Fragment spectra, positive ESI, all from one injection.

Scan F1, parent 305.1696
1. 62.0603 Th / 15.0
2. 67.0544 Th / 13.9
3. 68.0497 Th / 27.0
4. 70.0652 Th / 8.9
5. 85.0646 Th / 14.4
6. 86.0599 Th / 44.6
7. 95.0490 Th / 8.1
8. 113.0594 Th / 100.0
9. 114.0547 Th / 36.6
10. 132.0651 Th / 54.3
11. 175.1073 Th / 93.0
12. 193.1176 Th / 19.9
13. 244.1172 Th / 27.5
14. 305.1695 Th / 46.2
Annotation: Best ion formula, uncertain: C13H25N2O6+. Estimated probability 0.55. RT 1.0 min.
Peak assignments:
m/z 305.1695 precursor
m/z 244.1172 C11H18NO5+ (loss of C2H7NO)
m/z 193.1176 C7H17N2O4+ (loss of C6H8O2)
m/z 175.1073 C7H15N2O3+ (loss of C6H10O3)
m/z 132.0651 C5H10NO3+ (loss of C8H15NO3)
m/z 114.0547 C5H8NO2+ (loss of C8H17NO4)
m/z 113.0594 C6H9O2+ (loss of C7H16N2O4)
m/z 95.0490 C6H7O+
m/z 86.0599 C4H8NO+
m/z 85.0646 C5H9O+
m/z 70.0652 C4H8N+
m/z 68.0497 C4H6N+
m/z 67.0544 C5H7+
m/z 62.0603 C2H8NO+
Possible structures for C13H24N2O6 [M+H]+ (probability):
CC(=CC(=O)N(O)CCCC(C(=O)O)[N+](C)(C)[O-])CCO (in silico), p=19%
something else, p=81%

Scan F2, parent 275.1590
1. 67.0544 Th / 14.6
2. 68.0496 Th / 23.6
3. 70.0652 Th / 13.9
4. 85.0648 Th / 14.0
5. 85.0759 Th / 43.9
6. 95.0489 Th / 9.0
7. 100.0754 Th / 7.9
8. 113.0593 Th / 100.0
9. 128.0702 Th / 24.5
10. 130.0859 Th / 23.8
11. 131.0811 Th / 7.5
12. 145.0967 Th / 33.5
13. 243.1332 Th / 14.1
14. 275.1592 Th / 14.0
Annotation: Likely formula C12H22N2O5 ([M+H]+, ion C12H23N2O5+). Class: Carboxylic acids and derivatives. Estimated probability 0.98. RT 0.6 min.
Peak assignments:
m/z 275.1592 precursor
m/z 243.1332 C11H19N2O4+ (loss of CH4O)
m/z 145.0967 C6H13N2O2+ (loss of C6H10O3)
m/z 131.0811 C5H11N2O2+ (loss of C7H12O3)
m/z 130.0859 C6H12NO2+ (loss of C6H11NO3)
m/z 128.0702 C6H10NO2+ (loss of C6H13NO3)
m/z 113.0593 C6H9O2+ (loss of C6H14N2O3)
m/z 100.0754 C5H10NO+ (loss of C7H13NO4)
m/z 95.0489 C6H7O+ (loss of C6H16N2O4)
m/z 85.0759 C4H9N2+ (loss of C8H14O5)
m/z 85.0648 C5H9O+ (loss of C7H14N2O4)
m/z 70.0652 C4H8N+
m/z 68.0496 C4H6N+
m/z 67.0544 C5H7+
Possible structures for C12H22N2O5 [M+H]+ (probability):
COC(=O)C(N)CCCN(O)C(=O)C=C(C)CCO (in silico), p=19%
something else, p=81%

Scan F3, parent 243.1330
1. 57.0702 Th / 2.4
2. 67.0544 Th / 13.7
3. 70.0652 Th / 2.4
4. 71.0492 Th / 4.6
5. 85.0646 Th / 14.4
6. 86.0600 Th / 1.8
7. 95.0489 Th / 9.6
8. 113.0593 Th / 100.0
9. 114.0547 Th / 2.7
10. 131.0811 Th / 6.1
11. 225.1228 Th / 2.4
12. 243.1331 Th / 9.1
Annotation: Composition C11H19N2O4+; not identified further. Estimated probability 0.99. RT 0.6 min.
Peak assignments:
m/z 243.1331 precursor
m/z 131.0811 C5H11N2O2+ (loss of C6H8O2)
m/z 113.0593 C6H9O2+ (loss of C5H10N2O2)
m/z 95.0489 C6H7O+ (loss of C5H12N2O3)
m/z 85.0646 C5H9O+ (loss of C6H10N2O3)
m/z 71.0492 C4H7O+ (loss of C7H12N2O3)
m/z 67.0544 C5H7+ (loss of C6H12N2O4)

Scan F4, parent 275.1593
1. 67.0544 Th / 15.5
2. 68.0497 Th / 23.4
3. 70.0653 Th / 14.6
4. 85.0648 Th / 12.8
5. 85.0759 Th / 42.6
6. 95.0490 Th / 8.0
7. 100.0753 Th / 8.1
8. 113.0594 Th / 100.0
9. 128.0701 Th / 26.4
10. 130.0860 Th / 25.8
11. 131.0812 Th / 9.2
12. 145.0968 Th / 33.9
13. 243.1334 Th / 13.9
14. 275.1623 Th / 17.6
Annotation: Likely formula C12H22N2O5 ([M+H]+, ion C12H23N2O5+). Class: Carboxylic acids and derivatives. Estimated probability 0.98. RT 0.9 min.
Peak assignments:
m/z 275.1623 precursor
m/z 243.1334 C11H19N2O4+ (loss of CH4O)
m/z 145.0968 C6H13N2O2+ (loss of C6H10O3)
m/z 131.0812 C5H11N2O2+ (loss of C7H12O3)
m/z 130.0860 C6H12NO2+ (loss of C6H11NO3)
m/z 128.0701 C6H10NO2+ (loss of C6H13NO3)
m/z 113.0594 C6H9O2+ (loss of C6H14N2O3)
m/z 100.0753 C5H10NO+ (loss of C7H13NO4)
m/z 95.0490 C6H7O+ (loss of C6H16N2O4)
m/z 85.0759 C4H9N2+ (loss of C8H14O5)
m/z 85.0648 C5H9O+ (loss of C7H14N2O4)
m/z 70.0653 C4H8N+
m/z 68.0497 C4H6N+
m/z 67.0544 C5H7+
Possible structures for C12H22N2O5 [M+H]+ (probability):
COC(=O)C(N)CCCN(O)C(=O)C=C(C)CCO (in silico), p=19%
something else, p=81%

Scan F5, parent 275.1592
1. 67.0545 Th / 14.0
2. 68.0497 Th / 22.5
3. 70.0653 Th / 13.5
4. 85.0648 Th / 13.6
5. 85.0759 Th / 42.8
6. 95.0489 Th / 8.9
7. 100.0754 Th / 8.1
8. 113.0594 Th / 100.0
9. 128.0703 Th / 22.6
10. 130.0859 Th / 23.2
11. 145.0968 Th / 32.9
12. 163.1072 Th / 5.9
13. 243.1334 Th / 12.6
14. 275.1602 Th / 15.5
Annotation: Likely formula C12H22N2O5 ([M+H]+, ion C12H23N2O5+). Class: Carboxylic acids and derivatives. Estimated probability 0.98. RT 0.7 min.
Peak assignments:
m/z 275.1602 precursor
m/z 243.1334 C11H19N2O4+ (loss of CH4O)
m/z 163.1072 C6H15N2O3+ (loss of C6H8O2)
m/z 145.0968 C6H13N2O2+ (loss of C6H10O3)
m/z 130.0859 C6H12NO2+ (loss of C6H11NO3)
m/z 128.0703 C6H10NO2+ (loss of C6H13NO3)
m/z 113.0594 C6H9O2+ (loss of C6H14N2O3)
m/z 100.0754 C5H10NO+ (loss of C7H13NO4)
m/z 95.0489 C6H7O+ (loss of C6H16N2O4)
m/z 85.0759 C4H9N2+ (loss of C8H14O5)
m/z 85.0648 C5H9O+ (loss of C7H14N2O4)
m/z 70.0653 C4H8N+
m/z 68.0497 C4H6N+
m/z 67.0545 C5H7+
Possible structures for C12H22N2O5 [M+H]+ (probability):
COC(=O)C(N)CCCN(O)C(=O)C=C(C)CCO (in silico), p=19%
something else, p=81%

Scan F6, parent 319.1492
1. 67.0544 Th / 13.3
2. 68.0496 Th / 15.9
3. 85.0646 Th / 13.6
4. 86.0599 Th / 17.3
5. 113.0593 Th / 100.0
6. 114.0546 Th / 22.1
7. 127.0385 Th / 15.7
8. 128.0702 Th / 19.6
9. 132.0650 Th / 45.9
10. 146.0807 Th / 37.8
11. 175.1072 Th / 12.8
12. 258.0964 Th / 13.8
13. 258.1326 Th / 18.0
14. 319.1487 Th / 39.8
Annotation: Best ion formula, uncertain: C13H23N2O7+. Estimated probability 0.63. RT 0.9 min.
Peak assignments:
m/z 319.1487 precursor
m/z 258.1326 C12H20NO5+ (loss of CH3NO2)
m/z 258.0964 C11H16NO6+ (loss of C2H7NO)
m/z 175.1072 C7H15N2O3+ (loss of C6H8O4)
m/z 146.0807 C6H12NO3+ (loss of C7H11NO4)
m/z 132.0650 C5H10NO3+ (loss of C8H13NO4)
m/z 128.0702 C6H10NO2+ (loss of C7H13NO5)
m/z 127.0385 C6H7O3+ (loss of C7H16N2O4)
m/z 114.0546 C5H8NO2+
m/z 113.0593 C6H9O2+
m/z 86.0599 C4H8NO+
m/z 85.0646 C5H9O+
m/z 68.0496 C4H6N+
m/z 67.0544 C5H7+

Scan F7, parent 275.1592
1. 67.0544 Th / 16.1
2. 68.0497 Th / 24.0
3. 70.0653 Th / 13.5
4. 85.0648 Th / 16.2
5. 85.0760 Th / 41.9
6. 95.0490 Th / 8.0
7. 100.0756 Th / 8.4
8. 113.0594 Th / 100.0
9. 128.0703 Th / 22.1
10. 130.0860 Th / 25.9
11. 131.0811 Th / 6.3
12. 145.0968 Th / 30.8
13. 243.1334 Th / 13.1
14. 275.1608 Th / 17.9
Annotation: Likely formula C12H22N2O5 ([M+H]+, ion C12H23N2O5+). Class: Carboxylic acids and derivatives. Estimated probability 0.98. RT 0.8 min.
Peak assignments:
m/z 275.1608 precursor
m/z 243.1334 C11H19N2O4+ (loss of CH4O)
m/z 145.0968 C6H13N2O2+ (loss of C6H10O3)
m/z 131.0811 C5H11N2O2+ (loss of C7H12O3)
m/z 130.0860 C6H12NO2+ (loss of C6H11NO3)
m/z 128.0703 C6H10NO2+ (loss of C6H13NO3)
m/z 113.0594 C6H9O2+ (loss of C6H14N2O3)
m/z 100.0756 C5H10NO+ (loss of C7H13NO4)
m/z 95.0490 C6H7O+ (loss of C6H16N2O4)
m/z 85.0760 C4H9N2+ (loss of C8H14O5)
m/z 85.0648 C5H9O+ (loss of C7H14N2O4)
m/z 70.0653 C4H8N+
m/z 68.0497 C4H6N+
m/z 67.0544 C5H7+
Possible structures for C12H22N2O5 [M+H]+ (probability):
COC(=O)C(N)CCCN(O)C(=O)C=C(C)CCO (in silico), p=19%
something else, p=81%

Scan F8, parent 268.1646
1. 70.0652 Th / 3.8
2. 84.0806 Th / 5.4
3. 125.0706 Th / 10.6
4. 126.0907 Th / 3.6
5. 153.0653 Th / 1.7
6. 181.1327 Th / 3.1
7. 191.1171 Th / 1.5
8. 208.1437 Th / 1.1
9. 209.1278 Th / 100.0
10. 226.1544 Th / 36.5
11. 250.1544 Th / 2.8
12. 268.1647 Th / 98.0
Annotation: Likely formula C13H21N3O3 ([M+H]+, ion C13H22N3O3+). Class: Carboxylic acids and derivatives. Estimated probability 0.95. RT 1.0 min.
Peak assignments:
m/z 268.1647 precursor
m/z 226.1544 C11H20N3O2+ (loss of C2H2O)
m/z 209.1278 C11H17N2O2+ (loss of C2H5NO)
m/z 125.0706 C6H9N2O+ (loss of C7H13NO2)
m/z 84.0806 C5H10N+ (loss of C8H12N2O3)
Possible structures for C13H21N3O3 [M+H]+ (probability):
CC(=O)NCCCCC1NC(=O)C2CCCN2C1=O (in silico), p=21%
something else, p=79%

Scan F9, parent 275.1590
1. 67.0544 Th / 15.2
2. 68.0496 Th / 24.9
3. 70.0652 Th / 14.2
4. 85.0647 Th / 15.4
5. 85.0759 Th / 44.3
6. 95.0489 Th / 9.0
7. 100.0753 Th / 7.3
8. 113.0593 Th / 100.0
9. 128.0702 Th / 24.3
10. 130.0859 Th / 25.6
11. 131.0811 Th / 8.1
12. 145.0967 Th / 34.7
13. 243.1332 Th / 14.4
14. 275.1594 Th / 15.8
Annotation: Likely formula C12H22N2O5 ([M+H]+, ion C12H23N2O5+). Class: Carboxylic acids and derivatives. Estimated probability 0.98. RT 0.7 min.
Peak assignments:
m/z 275.1594 precursor
m/z 243.1332 C11H19N2O4+ (loss of CH4O)
m/z 145.0967 C6H13N2O2+ (loss of C6H10O3)
m/z 131.0811 C5H11N2O2+ (loss of C7H12O3)
m/z 130.0859 C6H12NO2+ (loss of C6H11NO3)
m/z 128.0702 C6H10NO2+ (loss of C6H13NO3)
m/z 113.0593 C6H9O2+ (loss of C6H14N2O3)
m/z 100.0753 C5H10NO+ (loss of C7H13NO4)
m/z 95.0489 C6H7O+ (loss of C6H16N2O4)
m/z 85.0759 C4H9N2+ (loss of C8H14O5)
m/z 85.0647 C5H9O+ (loss of C7H14N2O4)
m/z 70.0652 C4H8N+
m/z 68.0496 C4H6N+
m/z 67.0544 C5H7+
Possible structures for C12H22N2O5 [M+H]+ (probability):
COC(=O)C(N)CCCN(O)C(=O)C=C(C)CCO (in silico), p=19%
something else, p=81%

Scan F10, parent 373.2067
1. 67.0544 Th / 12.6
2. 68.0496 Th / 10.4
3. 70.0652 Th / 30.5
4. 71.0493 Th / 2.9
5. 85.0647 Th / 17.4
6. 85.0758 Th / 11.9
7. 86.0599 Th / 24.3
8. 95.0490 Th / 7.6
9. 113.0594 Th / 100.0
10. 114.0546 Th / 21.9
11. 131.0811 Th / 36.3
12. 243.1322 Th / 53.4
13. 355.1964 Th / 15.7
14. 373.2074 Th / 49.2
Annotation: Likely formula C16H28N4O6 ([M+H]+, ion C16H29N4O6+). Estimated probability 0.90. RT 0.6 min.
Peak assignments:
m/z 373.2074 precursor
m/z 355.1964 C16H27N4O5+ (loss of H2O)
m/z 131.0811 C5H11N2O2+
m/z 114.0546 C5H8NO2+
m/z 113.0594 C6H9O2+
m/z 95.0490 C6H7O+
m/z 86.0599 C4H8NO+
m/z 85.0758 C4H9N2+
m/z 85.0647 C5H9O+
m/z 70.0652 C4H8N+
m/z 68.0496 C4H6N+
m/z 67.0544 C5H7+
Possible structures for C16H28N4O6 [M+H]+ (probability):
CC(=CC(=O)N(O)CCCC(N)C(=O)NC1CCCN(O)C1=O)CCO (in silico), p=18%
CC(=CC(=O)N(O)CCCC1NC(=O)C(CCCNO)NC1=O)CCO (in silico), p=4%
something else, p=78%

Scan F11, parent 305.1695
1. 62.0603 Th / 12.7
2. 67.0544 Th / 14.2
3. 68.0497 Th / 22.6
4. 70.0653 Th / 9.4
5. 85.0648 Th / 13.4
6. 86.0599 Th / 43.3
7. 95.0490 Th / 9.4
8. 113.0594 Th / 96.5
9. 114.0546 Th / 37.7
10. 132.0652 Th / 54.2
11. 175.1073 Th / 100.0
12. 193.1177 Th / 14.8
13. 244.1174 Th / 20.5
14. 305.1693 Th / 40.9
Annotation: Best ion formula, uncertain: C13H25N2O6+. Estimated probability 0.55. RT 1.0 min.
Peak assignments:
m/z 305.1693 precursor
m/z 244.1174 C11H18NO5+ (loss of C2H7NO)
m/z 193.1177 C7H17N2O4+ (loss of C6H8O2)
m/z 175.1073 C7H15N2O3+ (loss of C6H10O3)
m/z 132.0652 C5H10NO3+ (loss of C8H15NO3)
m/z 114.0546 C5H8NO2+ (loss of C8H17NO4)
m/z 113.0594 C6H9O2+ (loss of C7H16N2O4)
m/z 95.0490 C6H7O+
m/z 86.0599 C4H8NO+
m/z 85.0648 C5H9O+
m/z 70.0653 C4H8N+
m/z 68.0497 C4H6N+
m/z 67.0544 C5H7+
m/z 62.0603 C2H8NO+
Possible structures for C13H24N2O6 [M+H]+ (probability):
CC(=CC(=O)N(O)CCCC(C(=O)O)[N+](C)(C)[O-])CCO (in silico), p=19%
something else, p=81%

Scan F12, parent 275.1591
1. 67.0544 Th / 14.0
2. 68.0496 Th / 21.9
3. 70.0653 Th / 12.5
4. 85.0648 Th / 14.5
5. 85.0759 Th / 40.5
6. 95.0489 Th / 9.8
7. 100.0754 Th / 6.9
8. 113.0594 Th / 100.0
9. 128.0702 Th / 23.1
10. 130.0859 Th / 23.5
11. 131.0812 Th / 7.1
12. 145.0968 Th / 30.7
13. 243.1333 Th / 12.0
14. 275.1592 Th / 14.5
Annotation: Likely formula C12H22N2O5 ([M+H]+, ion C12H23N2O5+). Estimated probability 0.98. RT 0.6 min.
Peak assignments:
m/z 275.1592 precursor
m/z 243.1333 C11H19N2O4+ (loss of CH4O)
m/z 145.0968 C6H13N2O2+ (loss of C6H10O3)
m/z 131.0812 C5H11N2O2+ (loss of C7H12O3)
m/z 130.0859 C6H12NO2+ (loss of C6H11NO3)
m/z 128.0702 C6H10NO2+ (loss of C6H13NO3)
m/z 113.0594 C6H9O2+ (loss of C6H14N2O3)
m/z 100.0754 C5H10NO+ (loss of C7H13NO4)
m/z 95.0489 C6H7O+ (loss of C6H16N2O4)
m/z 85.0759 C4H9N2+ (loss of C8H14O5)
m/z 85.0648 C5H9O+ (loss of C7H14N2O4)
m/z 70.0653 C4H8N+
m/z 68.0496 C4H6N+
m/z 67.0544 C5H7+
Possible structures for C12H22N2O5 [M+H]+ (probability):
COC(=O)C(N)CCCN(O)C(=O)C=C(C)CCO (in silico), p=19%
something else, p=81%

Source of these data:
Listed for the study as a whole: Phaeomoniella chlamydospora, Phaeoacremonium aleophilum, Eutypa lata
Acquired on: Q Exactive
Material: fungal culture extract
Study: Fungal Siderophores
Accession: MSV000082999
